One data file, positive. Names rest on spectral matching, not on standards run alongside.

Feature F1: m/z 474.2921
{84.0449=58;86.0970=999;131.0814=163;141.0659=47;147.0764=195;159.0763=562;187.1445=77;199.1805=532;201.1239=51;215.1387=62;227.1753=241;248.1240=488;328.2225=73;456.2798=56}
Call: Ion C21H40N5O7+, likely [M+H]+ of C21H39N5O7; structure open. Likely class: Polypeptides. It comes off at 3.3 min.
Ranked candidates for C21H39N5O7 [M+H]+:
  CC(C)CC(N)C(=O)NC(CC(C)C)C(=O)NC(C(=O)NCC(=O)NC(C)C(=O)O)C(C)O (in silico), p=13%
  something else, p=87%
Peak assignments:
  84.0449 C4H6NO+
  86.0970 C5H12N+
  131.0814 C5H11N2O2+
  141.0659 C6H9N2O2+
  147.0764 C5H11N2O3+
  159.0763 C6H11N2O3+
  187.1445 C9H19N2O2+
  199.1805 C11H23N2O+
  201.1239 C9H17N2O3+
  215.1387 C10H19N2O3+
  227.1753 C12H23N2O2+
  248.1240 C9H18N3O5+
  328.2225 C16H30N3O4+ (loss of C5H10N2O3)

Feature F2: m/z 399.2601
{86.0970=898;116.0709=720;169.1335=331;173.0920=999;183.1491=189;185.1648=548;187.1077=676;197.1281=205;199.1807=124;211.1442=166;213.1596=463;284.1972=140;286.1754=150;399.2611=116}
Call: Ion C19H35N4O5+, likely [M+H]+ of C19H34N4O5; structure open. Likely class: Polypeptides. It comes off at 3.4 min.
Peak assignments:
  86.0970 C5H12N+
  116.0709 C5H10NO2+
  169.1335 C9H17N2O+
  173.0920 C7H13N2O3+
  183.1491 C10H19N2O+
  185.1648 C10H21N2O+
  187.1077 C8H15N2O3+
  197.1281 C10H17N2O2+
  199.1807 C11H23N2O+
  211.1442 C11H19N2O2+ (loss of C8H16N2O3)
  213.1596 C11H21N2O2+ (loss of C8H14N2O3)
  284.1972 C14H26N3O3+ (loss of C5H9NO2)
  399.2611 C19H35N4O5+ precursor

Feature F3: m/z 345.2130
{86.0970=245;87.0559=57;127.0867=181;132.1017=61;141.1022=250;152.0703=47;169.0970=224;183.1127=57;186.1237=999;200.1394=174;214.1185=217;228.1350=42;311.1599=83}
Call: Ion C15H29N4O5+, likely [M+H]+ of C15H28N4O5; structure open. It comes off at 3.5 min.
Peak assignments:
  86.0970 C5H12N+
  87.0559 C3H7N2O+
  127.0867 C6H11N2O+
  132.1017 C6H14NO2+
  141.1022 C7H13N2O+
  152.0703 C8H10NO2+ (loss of C7H19N3O3)
  169.0970 C8H13N2O2+ (loss of C7H16N2O3)
  183.1127 C9H15N2O2+ (loss of C6H14N2O3)
  186.1237 C8H16N3O2+ (loss of C7H13NO3)
  200.1394 C9H18N3O2+ (loss of C6H11NO3)
  214.1185 C9H16N3O3+ (loss of C6H13NO2)
  228.1350 C10H18N3O3+ (loss of C5H11NO2)

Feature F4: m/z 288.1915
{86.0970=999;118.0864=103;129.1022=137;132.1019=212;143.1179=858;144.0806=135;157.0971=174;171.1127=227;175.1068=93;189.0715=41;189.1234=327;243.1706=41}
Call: Ion C13H26N3O4+, likely [M+H]+ of C13H25N3O4; structure open. It comes off at 3.5 min.
Ranked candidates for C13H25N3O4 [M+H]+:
  Gly-Val-Leu, CC(C)CC(NC(=O)C(NC(=O)CN)C(C)C)C(=O)O, p=10%
  Gly-Leu-Val, CC(C)CC(NC(=O)CN)C(=O)NC(C(=O)O)C(C)C, p=8%
  Leu-Gly-Val, CC(C)CC(N)C(=O)NCC(=O)NC(C(=O)O)C(C)C, p=7%
  Gly-Ile-Val, CCC(C)C(NC(=O)CN)C(=O)NC(C(=O)O)C(C)C, p=6%
  Gly-Val-Ile, CCC(C)C(NC(=O)C(NC(=O)CN)C(C)C)C(=O)O, p=5%
  something else, p=64%
Peak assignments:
  86.0970 C5H12N+
  118.0864 C5H12NO2+ (loss of C8H14N2O2)
  129.1022 C6H13N2O+ (loss of C7H13NO3)
  132.1019 C6H14NO2+ (loss of C7H12N2O2)
  143.1179 C7H15N2O+ (loss of C6H11NO3)
  144.0806 C10H10N+ (loss of C3H16N2O4)
  157.0971 C7H13N2O2+ (loss of C6H13NO2)
  171.1127 C8H15N2O2+ (loss of C5H11NO2)
  189.1234 C8H17N2O3+ (loss of C5H9NO)
  243.1706 C12H23N2O3+ (loss of CH3NO)

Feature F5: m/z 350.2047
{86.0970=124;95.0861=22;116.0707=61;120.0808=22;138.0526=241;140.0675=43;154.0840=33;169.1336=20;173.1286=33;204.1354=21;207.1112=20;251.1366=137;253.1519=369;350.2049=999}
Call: Ion C16H29N3NaO4+, likely [M+Na]+ of C16H29N3O4; structure open. It comes off at 3.5 min.
Peak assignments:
  86.0970 C5H12N+
  95.0861 C7H11+
  116.0707 C5H10NO2+
  120.0808 C8H10N+
  138.0526 C5H9NNaO2+
  154.0840 C6H13NNaO2+ (loss of C10H16N2O2)
  169.1336 C9H17N2O+ (loss of C7H12NNaO3)
  173.1286 C8H17N2O2+ (loss of C8H12NNaO2)
  207.1112 C9H16N2NaO2+ (loss of C7H13NO2)
  251.1366 C11H20N2NaO3+ (loss of C5H9NO)
  253.1519 C11H22N2NaO3+ (loss of C5H7NO)
  350.2049 C16H29N3NaO4+ precursor

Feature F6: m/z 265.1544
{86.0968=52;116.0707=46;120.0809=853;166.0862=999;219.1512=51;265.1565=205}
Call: Ion C14H21N2O3+, likely [M+H]+ of C14H20N2O3; structure open. It comes off at 3.5 min.
Ranked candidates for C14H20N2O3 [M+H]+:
  Valylphenylalanine, CC(C)C(N)C(=O)NC(Cc1ccccc1)C(=O)O, p=30%
  something else, p=70%
Peak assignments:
  86.0968 C5H12N+ (loss of C9H9NO3)
  116.0707 C5H10NO2+ (loss of C9H11NO)
  120.0809 C8H10N+ (loss of C6H11NO3)
  166.0862 C9H12NO2+ (loss of C5H9NO)
  265.1565 C14H21N2O3+ precursor

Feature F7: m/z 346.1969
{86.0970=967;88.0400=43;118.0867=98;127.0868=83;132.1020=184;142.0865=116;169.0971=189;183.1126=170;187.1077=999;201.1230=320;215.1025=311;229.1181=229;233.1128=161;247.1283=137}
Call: Ion C15H28N3O6+, likely [M+H]+ of C15H27N3O6; structure open. Likely class: Polypeptides. It comes off at 3.5 min.
Ranked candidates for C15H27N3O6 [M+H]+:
  Val-Asp-Ile, CCC(C)C(NC(=O)C(CC(=O)O)NC(=O)C(N)C(C)C)C(=O)O, p=6%
  Asp-Val-Ile, CCC(C)C(NC(=O)C(NC(=O)C(N)CC(=O)O)C(C)C)C(=O)O, p=4%
  Leu-Asp-Val, CC(C)CC(N)C(=O)NC(CC(=O)O)C(=O)NC(C(=O)O)C(C)C, p=4%
  Val-Asp-Leu, CC(C)CC(NC(=O)C(CC(=O)O)NC(=O)C(N)C(C)C)C(=O)O, p=3%
  Asp-Val-Leu, CC(C)CC(NC(=O)C(NC(=O)C(N)CC(=O)O)C(C)C)C(=O)O, p=3%
  something else, p=80%
Peak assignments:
  86.0970 C5H12N+
  88.0400 C3H6NO2+
  118.0867 C5H12NO2+
  127.0868 C6H11N2O+
  132.1020 C6H14NO2+
  142.0865 C7H12NO2+
  169.0971 C8H13N2O2+ (loss of C7H15NO4)
  183.1126 C9H15N2O2+ (loss of C6H13NO4)
  187.1077 C8H15N2O3+ (loss of C7H13NO3)
  201.1230 C9H17N2O3+ (loss of C6H11NO3)
  215.1025 C9H15N2O4+ (loss of C6H13NO2)
  229.1181 C10H17N2O4+ (loss of C5H11NO2)
  233.1128 C9H17N2O5+ (loss of C6H11NO)
  247.1283 C10H19N2O5+ (loss of C5H9NO)

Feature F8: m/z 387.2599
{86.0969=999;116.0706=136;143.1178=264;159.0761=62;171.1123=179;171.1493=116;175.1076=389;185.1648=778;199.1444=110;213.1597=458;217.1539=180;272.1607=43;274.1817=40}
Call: Ion C18H35N4O5+, likely [M+H]+ of C18H34N4O5; structure open. It comes off at 3.6 min.
Peak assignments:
  86.0969 C5H12N+
  116.0706 C5H10NO2+
  143.1178 C7H15N2O+
  159.0761 C6H11N2O3+
  171.1123 C8H15N2O2+
  171.1493 C9H19N2O+
  175.1076 C7H15N2O3+
  185.1648 C10H21N2O+
  199.1444 C10H19N2O2+ (loss of C8H16N2O3)
  213.1597 C11H21N2O2+ (loss of C7H14N2O3)
  272.1607 C12H22N3O4+ (loss of C6H13NO)

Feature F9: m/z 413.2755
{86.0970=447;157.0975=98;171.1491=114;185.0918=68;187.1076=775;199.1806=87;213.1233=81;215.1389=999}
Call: Ion C20H37N4O5+, likely [M+H]+ of C20H36N4O5; structure open. It comes off at 3.6 min.
Peak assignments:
  86.0970 C5H12N+
  157.0975 C7H13N2O2+
  171.1491 C9H19N2O+
  185.0918 C8H13N2O3+
  187.1076 C8H15N2O3+
  199.1806 C11H23N2O+
  213.1233 C10H17N2O3+
  215.1389 C10H19N2O3+ (loss of C10H18N2O2)

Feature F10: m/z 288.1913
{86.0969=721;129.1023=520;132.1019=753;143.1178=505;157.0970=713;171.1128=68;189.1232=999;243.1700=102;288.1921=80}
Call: Ion C13H26N3O4+, likely [M+H]+ of C13H25N3O4; structure open. Likely class: Polypeptides. It comes off at 3.6 min.
Ranked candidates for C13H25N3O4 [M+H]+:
  Val-Gly-Leu, CC(C)CC(NC(=O)CNC(=O)C(N)C(C)C)C(=O)O, p=23%
  Val-Gly-Ile, CCC(C)C(NC(=O)CNC(=O)C(N)C(C)C)C(=O)O, p=16%
  something else, p=61%
Peak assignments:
  86.0969 C5H12N+
  129.1023 C6H13N2O+ (loss of C7H13NO3)
  132.1019 C6H14NO2+ (loss of C7H12N2O2)
  143.1178 C7H15N2O+ (loss of C6H11NO3)
  157.0970 C7H13N2O2+ (loss of C6H13NO2)
  171.1128 C8H15N2O2+ (loss of C5H11NO2)
  189.1232 C8H17N2O3+ (loss of C5H9NO)
  243.1700 C12H23N2O3+ (loss of CH3NO)
  288.1921 C13H26N3O4+ precursor

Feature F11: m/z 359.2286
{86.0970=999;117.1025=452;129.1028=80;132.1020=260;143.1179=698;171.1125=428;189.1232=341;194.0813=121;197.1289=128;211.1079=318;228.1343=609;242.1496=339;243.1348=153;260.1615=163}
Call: Ion C16H31N4O5+, likely [M+H]+ of C16H30N4O5; structure open. It comes off at 3.6 min.
Peak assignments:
  86.0970 C5H12N+
  117.1025 C5H13N2O+
  129.1028 C6H13N2O+
  132.1020 C6H14NO2+
  143.1179 C7H15N2O+
  171.1125 C8H15N2O2+ (loss of C8H16N2O3)
  189.1232 C8H17N2O3+ (loss of C8H14N2O2)
  194.0813 C10H12NO3+ (loss of C6H19N3O2)
  197.1289 C10H17N2O2+ (loss of C6H14N2O3)
  211.1079 C10H15N2O3+ (loss of C6H16N2O2)
  228.1343 C10H18N3O3+ (loss of C6H13NO2)
  242.1496 C11H20N3O3+ (loss of C5H11NO2)
  243.1348 C11H19N2O4+ (loss of C5H12N2O)
  260.1615 C11H22N3O4+ (loss of C5H9NO)

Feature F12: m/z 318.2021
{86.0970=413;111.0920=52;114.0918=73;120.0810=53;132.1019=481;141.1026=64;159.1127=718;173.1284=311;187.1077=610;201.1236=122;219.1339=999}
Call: Ion C14H28N3O5+, likely [M+H]+ of C14H27N3O5; structure open. Likely class: Polypeptides. It comes off at 3.6 min.
Peak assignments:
  86.0970 C5H12N+
  111.0920 C6H11N2+
  114.0918 C6H12NO+
  120.0810 C8H10N+ (loss of C6H18N2O5)
  132.1019 C6H14NO2+ (loss of C8H14N2O3)
  141.1026 C7H13N2O+ (loss of C7H15NO4)
  159.1127 C7H15N2O2+ (loss of C7H13NO3)
  173.1284 C8H17N2O2+ (loss of C6H11NO3)
  187.1077 C8H15N2O3+ (loss of C6H13NO2)
  201.1236 C9H17N2O3+ (loss of C5H11NO2)
  219.1339 C9H19N2O4+ (loss of C5H9NO)

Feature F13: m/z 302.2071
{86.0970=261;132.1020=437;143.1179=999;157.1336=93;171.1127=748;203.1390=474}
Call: Ion C14H28N3O4+, likely [M+H]+ of C14H27N3O4; structure open. Likely class: Polypeptides. It comes off at 3.6 min.
Ranked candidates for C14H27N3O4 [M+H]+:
  Val-Ala-Ile, CCC(C)C(NC(=O)C(C)NC(=O)C(N)C(C)C)C(=O)O, p=12%
  Val-Ala-Leu, CC(C)CC(NC(=O)C(C)NC(=O)C(N)C(C)C)C(=O)O, p=9%
  something else, p=79%
Peak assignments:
  86.0970 C5H12N+
  132.1020 C6H14NO2+ (loss of C8H14N2O2)
  143.1179 C7H15N2O+ (loss of C7H13NO3)
  157.1336 C8H17N2O+ (loss of C6H11NO3)
  171.1127 C8H15N2O2+ (loss of C6H13NO2)
  203.1390 C9H19N2O3+ (loss of C5H9NO)

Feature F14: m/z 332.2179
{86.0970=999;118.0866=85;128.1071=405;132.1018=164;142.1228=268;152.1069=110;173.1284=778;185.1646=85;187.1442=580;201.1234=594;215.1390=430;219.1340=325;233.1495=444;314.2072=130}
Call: Ion C15H30N3O5+, likely [M+H]+ of C15H29N3O5; structure open. Likely class: Polypeptides. It comes off at 3.6 min.
Ranked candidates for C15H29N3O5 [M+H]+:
  Val-Thr-Ile, CCC(C)C(NC(=O)C(NC(=O)C(N)C(C)C)C(C)O)C(=O)O, p=8%
  Val-Thr-Leu, CC(C)CC(NC(=O)C(NC(=O)C(N)C(C)C)C(C)O)C(=O)O, p=6%
  something else, p=86%
Peak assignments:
  86.0970 C5H12N+
  118.0866 C5H12NO2+
  128.1071 C7H14NO+
  132.1018 C6H14NO2+
  142.1228 C8H16NO+ (loss of C7H14N2O4)
  152.1069 C9H14NO+ (loss of C6H16N2O4)
  173.1284 C8H17N2O2+ (loss of C7H13NO3)
  185.1646 C10H21N2O+ (loss of C5H9NO4)
  187.1442 C9H19N2O2+ (loss of C6H11NO3)
  201.1234 C9H17N2O3+ (loss of C6H13NO2)
  215.1390 C10H19N2O3+ (loss of C5H11NO2)
  219.1340 C9H19N2O4+ (loss of C6H11NO)
  233.1495 C10H21N2O4+ (loss of C5H9NO)
  314.2072 C15H28N3O4+ (loss of H2O)

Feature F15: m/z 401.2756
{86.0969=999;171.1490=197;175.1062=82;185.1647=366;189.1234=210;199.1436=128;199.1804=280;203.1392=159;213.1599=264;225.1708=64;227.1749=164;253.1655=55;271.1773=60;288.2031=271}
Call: Ion C19H37N4O5+, likely [M+H]+ of C19H36N4O5; structure open. It comes off at 3.7 min.
Peak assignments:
  86.0969 C5H12N+
  171.1490 C9H19N2O+
  185.1647 C10H21N2O+
  189.1234 C8H17N2O3+
  199.1436 C10H19N2O2+
  199.1804 C11H23N2O+
  203.1392 C9H19N2O3+ (loss of C10H18N2O2)
  213.1599 C11H21N2O2+ (loss of C8H16N2O3)
  225.1708 C11H21N4O+ (loss of C8H16O4)
  227.1749 C12H23N2O2+ (loss of C7H14N2O3)
  253.1655 C12H21N4O2+ (loss of C7H16O3)
  271.1773 C12H23N4O3+ (loss of C7H14O2)

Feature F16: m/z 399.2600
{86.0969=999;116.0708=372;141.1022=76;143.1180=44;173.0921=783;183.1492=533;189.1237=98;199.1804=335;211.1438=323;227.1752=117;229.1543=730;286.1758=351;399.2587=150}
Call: Ion C19H35N4O5+, likely [M+H]+ of C19H34N4O5; structure open. Likely class: Polypeptides. It comes off at 3.7 min.
Ranked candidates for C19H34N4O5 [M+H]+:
  CCC(C)C(N)C(=O)NC(CC(C)C)C(=O)NCC(=O)N1CCCC1C(=O)O (in silico), p=8%
  CC(C)CC(N)C(=O)NC(CC(C)C)C(=O)NCC(=O)N1CCCC1C(=O)O (in silico), p=6%
  something else, p=86%
Peak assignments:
  86.0969 C5H12N+
  116.0708 C5H10NO2+
  141.1022 C7H13N2O+
  143.1180 C7H15N2O+
  173.0921 C7H13N2O3+
  183.1492 C10H19N2O+
  189.1237 C8H17N2O3+
  199.1804 C11H23N2O+
  211.1438 C11H19N2O2+ (loss of C8H16N2O3)
  227.1752 C12H23N2O2+ (loss of C7H12N2O3)
  229.1543 C11H21N2O3+ (loss of C8H14N2O2)
  286.1758 C13H24N3O4+ (loss of C6H11NO)
  399.2587 C19H35N4O5+ precursor

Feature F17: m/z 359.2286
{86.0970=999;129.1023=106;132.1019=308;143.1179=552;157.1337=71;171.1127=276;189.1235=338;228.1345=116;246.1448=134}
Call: Ion C16H31N4O5+, likely [M+H]+ of C16H30N4O5; structure open. It comes off at 3.7 min.
Peak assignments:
  86.0970 C5H12N+
  129.1023 C6H13N2O+
  132.1019 C6H14NO2+
  143.1179 C7H15N2O+
  157.1337 C8H17N2O+
  171.1127 C8H15N2O2+ (loss of C8H16N2O3)
  189.1235 C8H17N2O3+ (loss of C8H14N2O2)
  228.1345 C10H18N3O3+ (loss of C6H13NO2)
  246.1448 C10H20N3O4+ (loss of C6H11NO)

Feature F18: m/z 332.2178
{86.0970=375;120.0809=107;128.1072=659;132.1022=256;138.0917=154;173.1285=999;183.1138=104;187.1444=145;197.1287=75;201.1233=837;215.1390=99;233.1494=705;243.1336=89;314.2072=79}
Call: Ion C15H30N3O5+, likely [M+H]+ of C15H29N3O5; structure open. Likely class: Polypeptides. It comes off at 3.7 min.
Ranked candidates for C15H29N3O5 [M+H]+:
  Val-Thr-Ile, CCC(C)C(NC(=O)C(NC(=O)C(N)C(C)C)C(C)O)C(=O)O, p=8%
  Val-Thr-Leu, CC(C)CC(NC(=O)C(NC(=O)C(N)C(C)C)C(C)O)C(=O)O, p=6%
  something else, p=86%
Peak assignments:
  86.0970 C5H12N+
  120.0809 C8H10N+
  128.1072 C7H14NO+
  132.1022 C6H14NO2+
  138.0917 C8H12NO+ (loss of C7H18N2O4)
  173.1285 C8H17N2O2+ (loss of C7H13NO3)
  183.1138 C9H15N2O2+ (loss of C6H15NO3)
  187.1444 C9H19N2O2+ (loss of C6H11NO3)
  197.1287 C10H17N2O2+ (loss of C5H13NO3)
  201.1233 C9H17N2O3+ (loss of C6H13NO2)
  215.1390 C10H19N2O3+ (loss of C5H11NO2)
  233.1494 C10H21N2O4+ (loss of C5H9NO)
  243.1336 C11H19N2O4+ (loss of C4H11NO)
  314.2072 C15H28N3O4+ (loss of H2O)

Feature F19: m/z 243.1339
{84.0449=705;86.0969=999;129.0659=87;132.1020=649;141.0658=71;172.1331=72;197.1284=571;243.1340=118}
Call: Ion C11H19N2O4+, likely [M+H]+ of C11H18N2O4; structure open. Likely class: Carboxylic acids and derivatives. It comes off at 3.8 min.
Ranked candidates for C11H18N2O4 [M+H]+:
  3-(5-butan-2-yl-3,6-dioxopiperazin-2-yl)propanoic acid, CCC(C)C1NC(=O)C(CCC(=O)O)NC1=O, p=4%
  PyroglutamylIsoleucine, CCC(C)C(NC(=O)C1CCC(=O)N1)C(=O)O, p=4%
  Pyroglutamylleucine, CC(C)CC(NC(=O)C1CCC(=O)N1)C(=O)O, p=4%
  something else, p=88%
Peak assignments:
  84.0449 C4H6NO+ (loss of C7H13NO3)
  86.0969 C5H12N+ (loss of C6H7NO4)
  129.0659 C5H9N2O2+ (loss of C6H10O2)
  132.1020 C6H14NO2+ (loss of C5H5NO2)
  141.0658 C6H9N2O2+ (loss of C5H10O2)
  172.1331 C9H18NO2+ (loss of C2HNO2)
  197.1284 C10H17N2O2+ (loss of CH2O2)
  243.1340 C11H19N2O4+ precursor

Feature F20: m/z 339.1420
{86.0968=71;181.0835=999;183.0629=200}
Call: No annotation. It comes off at 3.8 min.

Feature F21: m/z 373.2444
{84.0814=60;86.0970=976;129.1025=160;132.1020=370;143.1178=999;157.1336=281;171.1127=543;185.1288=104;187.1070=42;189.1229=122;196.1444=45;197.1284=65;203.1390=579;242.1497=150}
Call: Ion C17H33N4O5+, likely [M+H]+ of C17H32N4O5; structure open. It comes off at 3.8 min.
Peak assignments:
  84.0814 C5H10N+
  86.0970 C5H12N+
  129.1025 C6H13N2O+
  132.1020 C6H14NO2+
  143.1178 C7H15N2O+
  157.1336 C8H17N2O+
  171.1127 C8H15N2O2+
  185.1288 C9H17N2O2+ (loss of C8H16N2O3)
  187.1070 C8H15N2O3+ (loss of C9H18N2O2)
  189.1229 C8H17N2O3+ (loss of C9H16N2O2)
  196.1444 C10H18N3O+ (loss of C7H15NO4)
  197.1284 C10H17N2O2+ (loss of C7H16N2O3)
  203.1390 C9H19N2O3+ (loss of C8H14N2O2)
  242.1497 C11H20N3O3+ (loss of C6H13NO2)

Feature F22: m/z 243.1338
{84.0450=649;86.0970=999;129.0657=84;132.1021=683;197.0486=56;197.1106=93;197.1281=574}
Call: Ion C11H19N2O4+, likely [M+H]+ of C11H18N2O4; structure open. Likely class: Carboxylic acids and derivatives. It comes off at 3.9 min.
Ranked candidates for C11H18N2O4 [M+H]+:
  3-(5-butan-2-yl-3,6-dioxopiperazin-2-yl)propanoic acid, CCC(C)C1NC(=O)C(CCC(=O)O)NC1=O, p=4%
  PyroglutamylIsoleucine, CCC(C)C(NC(=O)C1CCC(=O)N1)C(=O)O, p=4%
  Pyroglutamylleucine, CC(C)CC(NC(=O)C1CCC(=O)N1)C(=O)O, p=4%
  something else, p=88%
Peak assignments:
  84.0450 C4H6NO+ (loss of C7H13NO3)
  86.0970 C5H12N+ (loss of C6H7NO4)
  129.0657 C5H9N2O2+ (loss of C6H10O2)
  132.1021 C6H14NO2+ (loss of C5H5NO2)
  197.1281 C10H17N2O2+ (loss of CH2O2)

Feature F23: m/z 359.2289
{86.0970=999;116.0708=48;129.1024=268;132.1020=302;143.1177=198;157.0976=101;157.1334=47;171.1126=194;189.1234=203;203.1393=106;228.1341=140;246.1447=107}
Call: Ion C16H31N4O5+, likely [M+H]+ of C16H30N4O5; structure open. Likely class: Polypeptides. It comes off at 3.9 min.
Peak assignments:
  86.0970 C5H12N+
  116.0708 C5H10NO2+
  129.1024 C6H13N2O+
  132.1020 C6H14NO2+
  143.1177 C7H15N2O+
  157.0976 C7H13N2O2+
  157.1334 C8H17N2O+
  171.1126 C8H15N2O2+ (loss of C8H16N2O3)
  189.1234 C8H17N2O3+ (loss of C8H14N2O2)
  203.1393 C9H19N2O3+ (loss of C7H12N2O2)
  228.1341 C10H18N3O3+ (loss of C6H13NO2)
  246.1447 C10H20N3O4+ (loss of C6H11NO)

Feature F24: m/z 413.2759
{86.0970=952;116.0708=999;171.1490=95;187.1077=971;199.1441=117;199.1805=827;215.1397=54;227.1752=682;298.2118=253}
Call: Ion C20H37N4O5+, likely [M+H]+ of C20H36N4O5; structure open. Likely class: Polypeptides. It comes off at 4.0 min.
Ranked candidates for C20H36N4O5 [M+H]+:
  CC(C)CC(N)C(=O)NC(CC(C)C)C(=O)NC(C)C(=O)N1CCCC1C(=O)O, p=18%
  CCC(C)C(N)C(=O)NC(CC(C)C)C(=O)NC(C)C(=O)N1CCCC1C(=O)O, p=4%
  CCC(C)C(NC(=O)C(N)CC(C)C)C(=O)NC(C)C(=O)N1CCCC1C(=O)O (in silico), p=4%
  something else, p=74%
Peak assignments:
  86.0970 C5H12N+
  116.0708 C5H10NO2+
  171.1490 C9H19N2O+
  187.1077 C8H15N2O3+
  199.1441 C10H19N2O2+
  199.1805 C11H23N2O+
  215.1397 C10H19N2O3+ (loss of C10H18N2O2)
  227.1752 C12H23N2O2+ (loss of C8H14N2O3)

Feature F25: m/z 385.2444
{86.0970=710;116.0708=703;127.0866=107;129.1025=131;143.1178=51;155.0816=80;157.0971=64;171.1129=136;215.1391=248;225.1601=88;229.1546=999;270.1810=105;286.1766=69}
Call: Ion C18H33N4O5+, likely [M+H]+ of C18H32N4O5; structure open. It comes off at 4.0 min.
Peak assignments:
  86.0970 C5H12N+
  116.0708 C5H10NO2+
  127.0866 C6H11N2O+
  129.1025 C6H13N2O+
  143.1178 C7H15N2O+
  155.0816 C7H11N2O2+
  157.0971 C7H13N2O2+
  171.1129 C8H15N2O2+
  215.1391 C10H19N2O3+ (loss of C8H14N2O2)
  225.1601 C12H21N2O2+ (loss of C6H12N2O3)
  229.1546 C11H21N2O3+ (loss of C7H12N2O2)
  270.1810 C13H24N3O3+ (loss of C5H9NO2)
  286.1766 C13H24N3O4+ (loss of C5H9NO)

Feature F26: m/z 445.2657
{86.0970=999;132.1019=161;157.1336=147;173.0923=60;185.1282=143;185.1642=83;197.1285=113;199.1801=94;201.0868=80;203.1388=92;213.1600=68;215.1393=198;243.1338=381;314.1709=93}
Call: Ion C20H37N4O7+, likely [M+H]+ of C20H36N4O7; structure open. It comes off at 4.0 min.
Peak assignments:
  86.0970 C5H12N+
  132.1019 C6H14NO2+
  157.1336 C8H17N2O+
  173.0923 C7H13N2O3+
  185.1282 C9H17N2O2+
  185.1642 C10H21N2O+
  197.1285 C10H17N2O2+
  199.1801 C11H23N2O+
  201.0868 C8H13N2O4+
  203.1388 C9H19N2O3+
  213.1600 C11H21N2O2+
  215.1393 C10H19N2O3+
  243.1338 C11H19N2O4+
  314.1709 C14H24N3O5+ (loss of C6H13NO2)

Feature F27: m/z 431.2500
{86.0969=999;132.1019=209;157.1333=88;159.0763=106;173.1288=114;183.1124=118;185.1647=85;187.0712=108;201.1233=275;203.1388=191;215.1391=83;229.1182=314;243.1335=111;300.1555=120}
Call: Ion C19H35N4O7+, likely [M+H]+ of C19H34N4O7; structure open. It comes off at 4.0 min.
Peak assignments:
  86.0969 C5H12N+
  132.1019 C6H14NO2+
  157.1333 C8H17N2O+
  159.0763 C6H11N2O3+
  173.1288 C8H17N2O2+
  183.1124 C9H15N2O2+
  185.1647 C10H21N2O+
  187.0712 C7H11N2O4+
  201.1233 C9H17N2O3+
  203.1388 C9H19N2O3+
  215.1391 C10H19N2O3+
  229.1182 C10H17N2O4+
  243.1335 C11H19N2O4+ (loss of C8H16N2O3)
  300.1555 C13H22N3O5+ (loss of C6H13NO2)

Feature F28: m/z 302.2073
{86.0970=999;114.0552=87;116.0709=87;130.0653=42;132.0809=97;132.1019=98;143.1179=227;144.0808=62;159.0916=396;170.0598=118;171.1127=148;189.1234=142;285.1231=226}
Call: Ion C14H28N3O4+, likely [M+H]+ of C14H27N3O4; structure open. It comes off at 4.1 min.
Ranked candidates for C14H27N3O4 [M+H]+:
  CC(C)CC(N)C(=O)NCC(=O)NC(CC(C)C)C(=O)O, p=13%
  Leu-Gly-Ile, CCC(C)C(NC(=O)CNC(=O)C(N)CC(C)C)C(=O)O, p=8%
  Ile-Gly-Leu, CCC(C)C(N)C(=O)NCC(=O)NC(CC(C)C)C(=O)O, p=7%
  Ile-Gly-Ile, CCC(C)C(N)C(=O)NCC(=O)NC(C(=O)O)C(C)CC, p=5%
  something else, p=67%
Peak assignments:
  86.0970 C5H12N+
  114.0552 C5H8NO2+ (loss of C9H20N2O2)
  116.0709 C5H10NO2+ (loss of C9H18N2O2)
  130.0653 C9H8N+ (loss of C5H20N2O4)
  132.0809 C9H10N+ (loss of C5H18N2O4)
  132.1019 C6H14NO2+ (loss of C8H14N2O2)
  143.1179 C7H15N2O+ (loss of C7H13NO3)
  144.0808 C10H10N+ (loss of C4H18N2O4)
  159.0916 C10H11N2+ (loss of C4H17NO4)
  171.1127 C8H15N2O2+ (loss of C6H13NO2)
  189.1234 C8H17N2O3+ (loss of C6H11NO)

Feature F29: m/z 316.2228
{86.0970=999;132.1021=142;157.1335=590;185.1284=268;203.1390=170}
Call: Ion C15H30N3O4+, likely [M+H]+ of C15H29N3O4; structure open. It comes off at 4.1 min.
Ranked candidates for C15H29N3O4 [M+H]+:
  Leu-Ala-Leu, CC(C)CC(N)C(=O)NC(C)C(=O)NC(CC(C)C)C(=O)O, p=13%
  something else, p=87%
Peak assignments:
  86.0970 C5H12N+
  132.1021 C6H14NO2+ (loss of C9H16N2O2)
  157.1335 C8H17N2O+ (loss of C7H13NO3)
  185.1284 C9H17N2O2+ (loss of C6H13NO2)
  203.1390 C9H19N2O3+ (loss of C6H11NO)

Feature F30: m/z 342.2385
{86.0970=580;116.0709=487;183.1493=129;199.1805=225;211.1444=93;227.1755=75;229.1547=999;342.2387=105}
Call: C17H31N3O4, [M+H]+: diprotin A or an isomer (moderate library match). CCC(C)C(NC(=O)C1CCCN1C(=O)C(N)C(C)CC)C(=O)O. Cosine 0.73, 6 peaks. It comes off at 4.1 min.
Peak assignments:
  86.0970 C5H12N+
  183.1493 C10H19N2O+ (loss of C7H13NO3)
  211.1444 C11H19N2O2+ (loss of C6H13NO2)
  229.1547 C11H21N2O3+ (loss of C6H11NO)
  342.2387 C17H32N3O4+ precursor

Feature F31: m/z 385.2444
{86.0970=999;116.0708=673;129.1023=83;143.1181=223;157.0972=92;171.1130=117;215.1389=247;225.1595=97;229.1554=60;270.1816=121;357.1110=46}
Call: Ion C18H33N4O5+, likely [M+H]+ of C18H32N4O5; structure open. It comes off at 4.1 min.
Peak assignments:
  86.0970 C5H12N+
  116.0708 C5H10NO2+
  129.1023 C6H13N2O+
  143.1181 C7H15N2O+
  157.0972 C7H13N2O2+
  171.1130 C8H15N2O2+
  215.1389 C10H19N2O3+ (loss of C8H14N2O2)
  225.1595 C12H21N2O2+ (loss of C6H12N2O3)
  229.1554 C11H21N2O3+ (loss of C7H12N2O2)
  270.1816 C13H24N3O3+ (loss of C5H9NO2)

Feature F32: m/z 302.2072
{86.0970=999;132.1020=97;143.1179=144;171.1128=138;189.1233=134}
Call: Ion C14H28N3O4+, likely [M+H]+ of C14H27N3O4; structure open. It comes off at 4.2 min.
Ranked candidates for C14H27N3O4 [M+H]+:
  CC(C)CC(N)C(=O)NCC(=O)NC(CC(C)C)C(=O)O, p=13%
  Leu-Gly-Ile, CCC(C)C(NC(=O)CNC(=O)C(N)CC(C)C)C(=O)O, p=8%
  Ile-Gly-Leu, CCC(C)C(N)C(=O)NCC(=O)NC(CC(C)C)C(=O)O, p=7%
  Ile-Gly-Ile, CCC(C)C(N)C(=O)NCC(=O)NC(C(=O)O)C(C)CC, p=5%
  something else, p=67%
Peak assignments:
  86.0970 C5H12N+
  132.1020 C6H14NO2+ (loss of C8H14N2O2)
  143.1179 C7H15N2O+ (loss of C7H13NO3)
  171.1128 C8H15N2O2+ (loss of C6H13NO2)
  189.1233 C8H17N2O3+ (loss of C6H11NO)

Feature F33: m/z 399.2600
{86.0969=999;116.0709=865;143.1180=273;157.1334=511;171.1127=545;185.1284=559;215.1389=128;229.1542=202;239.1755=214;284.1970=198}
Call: Ion C19H35N4O5+, likely [M+H]+ of C19H34N4O5; structure open. It comes off at 4.2 min.
Peak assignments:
  86.0969 C5H12N+
  116.0709 C5H10NO2+
  143.1180 C7H15N2O+
  157.1334 C8H17N2O+
  171.1127 C8H15N2O2+
  185.1284 C9H17N2O2+
  215.1389 C10H19N2O3+ (loss of C9H16N2O2)
  229.1542 C11H21N2O3+ (loss of C8H14N2O2)
  239.1755 C13H23N2O2+ (loss of C6H12N2O3)
  284.1970 C14H26N3O3+ (loss of C5H9NO2)

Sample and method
Source given for the study: environmental samples
Mass spectrometer: Q Exactive
Preparation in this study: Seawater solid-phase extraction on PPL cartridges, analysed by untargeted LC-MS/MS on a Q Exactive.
Material: coastal sea water DOM
Extract: PPL solid-phase extraction
Project: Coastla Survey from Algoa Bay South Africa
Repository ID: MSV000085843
